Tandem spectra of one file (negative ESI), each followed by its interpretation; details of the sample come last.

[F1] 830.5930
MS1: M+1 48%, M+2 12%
strong (>30%): 279.2345 [C18H31O2-] 770.5682 [C43H81NO8P-] 771.5715
medium (5-30%): 280.2370 281.2460 283.2609 284.2741 508.3436 [C25H51NO7P-] 830.5854 [precursor]
weak (<5%): 506.3352
Likely formula C44H84NO8P ([M+HCOO]-, ion C45H85NO10P-). Confidence 0.99. Eluted at 277 s. CE 20.

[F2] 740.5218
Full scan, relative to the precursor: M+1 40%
strong (>30%): 279.2340 [C18H31O2-]
medium (5-30%): 152.9950 [C3H6O5P-] 255.2359 277.2185 [C18H29O2-] 280.2269 [C17H30NO2-] 281.2501 [C18H33O2-] 740.5127
weak (<5%): 168.0418 282.2640 476.2842
Lipid: PE 18:1_18:2 (C41H76NO8P, [M-H]-). Eluted at 258 s. CE 20.

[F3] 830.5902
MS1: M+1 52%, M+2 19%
strong (>30%): 279.2313 [C18H31O2-] 283.2641 [C18H35O2-] 770.5764 771.5615
medium (5-30%): 279.2652 280.2368 284.2650 508.3294 [C28H46NO7-] 772.5801 830.5829 [precursor]
Level 3: PC 18:0_18:2 | C44H84NO8P | [M+HCOO]-. Eluted at 278 s. CE 20.

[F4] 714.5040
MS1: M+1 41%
strong (>30%): 255.2311 [C16H31O2-] 279.2310 [C18H31O2-] 280.2379
medium (5-30%): 281.2491 [C18H33O2-]
weak (<5%): 196.0404
Likely formula C39H74NO8P ([M-H]-, ion C39H73NO8P-). Confidence 0.99. Eluted at 258 s. CE 20.

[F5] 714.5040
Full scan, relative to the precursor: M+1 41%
strong (>30%): 279.2340 [C18H31O2-]
medium (5-30%): 255.2330 [C16H31O2-] 256.2401 279.3195 280.2338 714.5124 [precursor]
weak (<5%): 140.0117 281.2465 452.2886
Ion formula C39H73NO8P-; adduct and structure open. Confidence 1.00. Eluted at 257 s. CE 20.

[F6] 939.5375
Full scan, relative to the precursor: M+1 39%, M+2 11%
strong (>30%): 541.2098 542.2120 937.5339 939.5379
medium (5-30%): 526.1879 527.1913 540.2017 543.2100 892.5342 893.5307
Not annotated. Eluted at 312 s. CE 20.

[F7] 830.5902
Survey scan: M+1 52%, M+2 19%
strong (>30%): 279.2323 [C18H31O2-] 283.2619 [C18H35O2-] 770.5669 [C43H81NO8P-] 771.5742 [C43H82NO8P-•]
medium (5-30%): 280.2370 281.2444 772.5875 [C43H83NO8P-] 830.5887 [precursor]
weak (<5%): 486.2953 508.3441
PC 18:0_18:2, C44H84NO8P, [M+HCOO]-; phosphatidylcholine by its class-specific fragments. Eluted at 278 s. CE 20.

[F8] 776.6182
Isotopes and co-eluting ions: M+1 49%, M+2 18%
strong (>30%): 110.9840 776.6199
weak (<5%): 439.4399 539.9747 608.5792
No annotation. Eluted at 292 s. CE 20.

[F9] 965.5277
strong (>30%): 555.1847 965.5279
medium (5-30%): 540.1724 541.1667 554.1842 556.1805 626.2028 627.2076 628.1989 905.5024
Unassigned. Eluted at 268 s. CE 20.

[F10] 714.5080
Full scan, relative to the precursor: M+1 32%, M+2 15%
strong (>30%): 279.2346 [C18H31O2-]
medium (5-30%): 255.2350 256.2272 [C15H30NO2-] 280.2375 281.2447 714.5101 [precursor]
weak (<5%): 115.8936 283.2682 284.2645 452.2709
Level 3: PE 16:0_18:2 | C39H74NO8P | [M-H]-. Double-bond positions are not determined. Eluted at 259 s. CE 20.

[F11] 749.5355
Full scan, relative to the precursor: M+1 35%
strong (>30%): 255.2330 [C16H31O2-] 749.5289 [precursor]
medium (5-30%): 152.9970 256.2359 283.2645 [C18H35O2-] 284.2657
weak (<5%): 256.0648 419.2698 511.2760 511.3132
Lipid: PG 16:0_18:0 (C40H79O10P, [M-H]-). Eluted at 258 s. CE 20.

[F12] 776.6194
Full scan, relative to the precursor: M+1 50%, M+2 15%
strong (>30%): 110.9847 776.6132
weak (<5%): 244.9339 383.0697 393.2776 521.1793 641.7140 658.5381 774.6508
No confident match or formula. Eluted at 294 s. CE 20.

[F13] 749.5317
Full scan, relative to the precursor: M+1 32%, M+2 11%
strong (>30%): 255.2334 [C16H31O2-] 283.2679 749.5339 [precursor]
medium (5-30%): 256.2348 284.2705
weak (<5%): 110.9808 209.0260 257.2408 465.2598 747.6084
Likely formula C40H79O10P ([M-H]-, ion C40H78O10P-). Confidence 0.99. Eluted at 261 s. CE 20.

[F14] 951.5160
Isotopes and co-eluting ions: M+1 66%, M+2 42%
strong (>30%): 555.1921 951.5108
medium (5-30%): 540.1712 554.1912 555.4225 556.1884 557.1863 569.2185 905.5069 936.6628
Not annotated. Eluted at 273 s. CE 20.

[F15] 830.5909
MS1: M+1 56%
strong (>30%): 279.2322 [C18H31O2-] 283.2625 [C18H35O2-] 770.5687 [C43H81NO8P-] 771.5757 [C43H82NO8P-•]
medium (5-30%): 280.2343 281.2498 [C18H33O2-] 284.2693 509.3658 772.5717 830.5980 [precursor]
Level 3: PC 36:2 | C44H84NO8P | [M+HCOO]-. Eluted at 275 s. CE 20.

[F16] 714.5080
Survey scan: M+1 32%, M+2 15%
strong (>30%): 255.2315 [C16H31O2-] 279.2314 [C18H31O2-]
medium (5-30%): 255.2423 280.2390 467.9970 714.5026 [precursor]
weak (<5%): 140.0180 283.2642
Likely formula C39H74NO8P ([M-H]-, ion C39H73NO8P-). Likely class: Glycerophospholipids. Confidence 0.98. Eluted at 260 s. CE 20.

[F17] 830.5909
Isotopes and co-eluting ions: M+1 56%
strong (>30%): 279.2343 [C18H31O2-] 770.5710 [C43H81NO8P-] 771.5716 [C43H82NO8P-•]
medium (5-30%): 280.2313 281.2486 [C18H33O2-] 283.2645 [C18H35O2-] 284.2619 602.6472 772.5672 830.6002 [precursor]
[M+HCOO]- of PC 36:2, C44H84NO8P (rule-based lipid annotation). Eluted at 276 s. CE 20.

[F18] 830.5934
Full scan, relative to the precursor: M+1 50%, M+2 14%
strong (>30%): 279.2338 [C18H31O2-] 283.2577 770.5682 [C43H81NO8P-]
medium (5-30%): 280.2325 281.2472 [C18H33O2-] 284.2670 771.5649 771.6085 772.5899 830.6033
Likely formula C44H84NO8P ([M+HCOO]-, ion C45H85NO10P-). Confidence 0.97. Eluted at 281 s. CE 20.

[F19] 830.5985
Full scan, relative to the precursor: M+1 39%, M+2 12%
strong (>30%): 279.2330 [C18H31O2-] 770.5654 [C43H81NO8P-]
medium (5-30%): 280.2391 281.2470 [C18H33O2-] 282.2429 [C17H32NO2-] 283.2630 [C18H35O2-] 771.5711 772.5611 830.6028
weak (<5%): 284.2668
Likely formula C44H84NO8P ([M+HCOO]-, ion C45H85NO10P-). Likely class: Glycerophospholipids. Confidence 0.98. Eluted at 274 s. CE 20.

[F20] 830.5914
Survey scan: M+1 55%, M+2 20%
strong (>30%): 279.2324 [C18H31O2-] 280.2373 281.2499 [C18H33O2-] 283.2632 [C18H35O2-] 770.5714 [C43H81NO8P-] 771.5743
medium (5-30%): 224.0693 [C7H15NO5P-] 284.2632 508.3557 [C29H51NO4P-] 770.7952
Fragments are those of a phosphatidylcholine. Mass fits PC 36:2, C44H84NO8P, as [M+HCOO]-. Eluted at 276 s. CE 20.

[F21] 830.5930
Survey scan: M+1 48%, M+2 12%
strong (>30%): 279.2326 [C18H31O2-] 283.2636 [C18H35O2-] 770.5690 [C43H81NO8P-] 771.5773 [C43H82NO8P-•]
medium (5-30%): 168.0389 280.2397 281.2456 284.2727 830.5894 [precursor]
weak (<5%): 772.5621
phosphatidylcholine; PC 36:2; C44H84NO8P; [M+HCOO]-. Eluted at 277 s. CE 20.

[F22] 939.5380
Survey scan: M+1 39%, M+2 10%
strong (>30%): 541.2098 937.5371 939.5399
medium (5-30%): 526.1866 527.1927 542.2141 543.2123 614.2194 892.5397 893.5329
No annotation. Eluted at 318 s. CE 20.

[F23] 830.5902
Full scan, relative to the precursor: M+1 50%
strong (>30%): 279.2355 283.2630 [C18H35O2-] 770.5723 [C43H81NO8P-] 771.5793 [C43H82NO8P-•]
medium (5-30%): 280.2349 281.2401 284.2592 [C17H34NO2-] 508.3393 [C25H51NO7P-] 772.5756 830.5862 [precursor]
Fragments are those of a phosphatidylcholine. Mass fits PC 18:0_18:2, C44H84NO8P, as [M+HCOO]-. Eluted at 279 s. CE 20.

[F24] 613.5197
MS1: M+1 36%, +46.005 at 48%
strong (>30%): 493.4633 [C32H61O3-] 494.4699
medium (5-30%): 493.3767 495.4708
weak (<5%): 449.4708
Likely formula C40H70O4 ([M-H]-, ion C40H69O4-). Confidence 0.97. Eluted at 297 s. CE 20.

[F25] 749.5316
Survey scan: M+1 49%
strong (>30%): 255.2323 [C16H31O2-] 283.2664 749.5386 [precursor]
medium (5-30%): 256.2353 284.2659
weak (<5%): 152.9974 171.0079 256.2178 494.3067 511.3007
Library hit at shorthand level: PG 16:0_18:0 | C40H79O10P | [M-H]-. The spectrum gives chain length, not branching or attachment site. Eluted at 259 s. CE 20.

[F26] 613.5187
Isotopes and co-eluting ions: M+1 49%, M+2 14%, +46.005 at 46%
strong (>30%): 493.4631 [C32H61O3-] 494.4684
medium (5-30%): 495.4747
weak (<5%): 493.6572
Likely formula C40H70O4 ([M-H]-, ion C40H69O4-). Confidence 0.97. Eluted at 296 s. CE 20.

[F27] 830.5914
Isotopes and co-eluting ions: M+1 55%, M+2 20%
strong (>30%): 279.2328 [C18H31O2-] 770.5656 [C43H81NO8P-] 771.5816
medium (5-30%): 280.2383 281.2504 283.2649 [C18H35O2-] 284.2630 505.2646 508.3388 [C25H51NO7P-] 772.5723
Fragments are those of a phosphatidylcholine. Mass fits PC 36:2, C44H84NO8P, as [M+HCOO]-. Eluted at 277 s. CE 20.

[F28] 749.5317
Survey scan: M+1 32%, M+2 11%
strong (>30%): 255.2334 [C16H31O2-] 749.5240 [precursor]
medium (5-30%): 110.9893 255.2595 256.2358 283.2364 283.2631 [C18H35O2-] 392.2235 493.2882
weak (<5%): 284.2643
phosphatidylglycerol (or its isomer BMP); PG 16:0_18:0; C40H79O10P; [M-H]-. Eluted at 261 s. CE 20.

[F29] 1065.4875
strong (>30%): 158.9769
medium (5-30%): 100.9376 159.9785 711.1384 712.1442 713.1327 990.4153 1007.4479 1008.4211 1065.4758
Not annotated. Eluted at 270 s. CE 20.

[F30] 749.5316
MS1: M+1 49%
strong (>30%): 255.2334 [C16H31O2-] 283.2639 [C18H35O2-] 749.5402 [precursor]
medium (5-30%): 110.9772 256.2367 284.2660 511.3030
weak (<5%): 153.0046 391.2210 419.2645
Lipid PG 16:0_18:0 (C40H79O10P, [M-H]-), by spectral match. Eluted at 260 s. CE 20.

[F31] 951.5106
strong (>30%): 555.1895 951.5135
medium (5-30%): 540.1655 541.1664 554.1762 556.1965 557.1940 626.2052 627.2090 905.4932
Unknown. Eluted at 283 s. CE 20.

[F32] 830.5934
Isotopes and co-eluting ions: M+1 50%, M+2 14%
strong (>30%): 279.2329 [C18H31O2-] 283.2623 [C18H35O2-] 770.5723 [C43H81NO8P-]
medium (5-30%): 280.2334 281.2523 284.2747 508.3366 [C25H51NO7P-] 771.5726 [C43H82NO8P-•] 772.5376
weak (<5%): 151.0387
Level 3: PC 18:0_18:2 | C44H84NO8P | [M+HCOO]-. Chain lengths come from the fragments; sn-positions and double-bond positions are open. Eluted at 281 s. CE 20.

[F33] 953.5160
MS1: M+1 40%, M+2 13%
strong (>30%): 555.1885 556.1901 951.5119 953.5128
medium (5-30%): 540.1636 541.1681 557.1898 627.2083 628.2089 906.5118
Unknown. Eluted at 271 s. CE 20.

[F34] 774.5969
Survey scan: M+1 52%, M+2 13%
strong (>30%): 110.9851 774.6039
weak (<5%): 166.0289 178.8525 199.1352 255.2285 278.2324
Not annotated. Eluted at 285 s. CE 20.

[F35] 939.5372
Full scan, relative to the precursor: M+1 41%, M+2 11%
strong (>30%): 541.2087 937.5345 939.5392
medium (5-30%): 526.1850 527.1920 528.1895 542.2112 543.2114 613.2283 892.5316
No confident match or formula. Eluted at 315 s. CE 20.

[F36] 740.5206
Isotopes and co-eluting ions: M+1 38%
strong (>30%): 279.2317 [C18H31O2-]
medium (5-30%): 255.2313 [C16H31O2-] 280.2344 281.2457 281.2614 311.8248 740.5255 [precursor]
weak (<5%): 277.2216 282.2566 480.2942
[M-H]- of PE 18:1_18:2, C41H76NO8P (rule-based lipid annotation). Eluted at 257 s. CE 20.

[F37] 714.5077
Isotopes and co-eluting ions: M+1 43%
strong (>30%): 279.2327 [C18H31O2-]
medium (5-30%): 255.2337 [C16H31O2-] 256.2357 280.2355 452.2709 714.5114 [precursor]
phosphatidylethanolamine; PE 16:0_18:2; C39H74NO8P; [M-H]-. Double-bond positions are not determined. Eluted at 256 s. CE 20.

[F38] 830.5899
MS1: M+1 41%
strong (>30%): 279.2328 [C18H31O2-] 283.2631 [C18H35O2-] 770.5822
medium (5-30%): 280.2367 284.2677 771.5734 [C43H82NO8P-•] 772.5517 [C42H79NO9P-] 772.5909
weak (<5%): 281.2652 508.3480
Likely formula C44H84NO8P ([M+HCOO]-, ion C45H85NO10P-). Confidence 0.99. Eluted at 280 s. CE 20.

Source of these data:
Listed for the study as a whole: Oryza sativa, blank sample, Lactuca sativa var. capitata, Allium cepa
MS platform: Waters Xevo G2 Q-Tof
Run details: organism: Allium cepa; growth med: soil (promix and vermiculite); tissue: leaf, stem
Data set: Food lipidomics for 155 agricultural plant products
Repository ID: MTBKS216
